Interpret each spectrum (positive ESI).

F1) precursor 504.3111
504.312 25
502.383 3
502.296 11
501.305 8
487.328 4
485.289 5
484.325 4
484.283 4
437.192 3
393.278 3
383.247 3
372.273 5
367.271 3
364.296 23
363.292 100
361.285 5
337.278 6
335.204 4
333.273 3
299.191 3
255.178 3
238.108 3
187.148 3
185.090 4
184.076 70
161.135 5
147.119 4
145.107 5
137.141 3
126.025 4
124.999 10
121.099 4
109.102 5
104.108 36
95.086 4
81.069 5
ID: Ion formula C25H47NO7P+; adduct and structure open. Class: Glycerophospholipids. Estimated probability 0.97. Retention 450 s.
Peak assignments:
- m/z 81.069 C6H9+
- m/z 95.086 C7H11+
- m/z 104.108 C5H14NO+
- m/z 109.102 C8H13+
- m/z 124.999 C2H6O4P+
- m/z 147.119 C11H15+
- m/z 363.292 C23H39O3+
- m/z 504.312 C25H47NO7P+ precursor

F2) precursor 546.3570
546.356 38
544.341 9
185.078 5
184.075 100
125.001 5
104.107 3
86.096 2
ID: Fragments are those of a lysophosphatidylcholine. Mass fits LPC 20:3, C28H52NO7P, as [M+H]+. Retention 451 s.
Peak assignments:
- m/z 125.001 C2H6O4P+
- m/z 546.356 C28H53NO7P+ precursor

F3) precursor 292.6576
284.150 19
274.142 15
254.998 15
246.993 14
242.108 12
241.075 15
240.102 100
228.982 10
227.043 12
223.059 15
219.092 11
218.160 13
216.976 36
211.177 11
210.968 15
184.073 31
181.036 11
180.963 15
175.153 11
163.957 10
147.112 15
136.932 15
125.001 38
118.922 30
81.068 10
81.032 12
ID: No confident match or formula. Retention 451 s.

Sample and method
Source: Mus musculus
Mass spectrometer: maXis
Preparation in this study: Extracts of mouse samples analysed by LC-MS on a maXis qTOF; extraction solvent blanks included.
Run details: model: MUP-uPA; genotype: Rag1 knockout
Title: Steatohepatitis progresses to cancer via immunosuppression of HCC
Tags: HCC, NAFLD, NASH
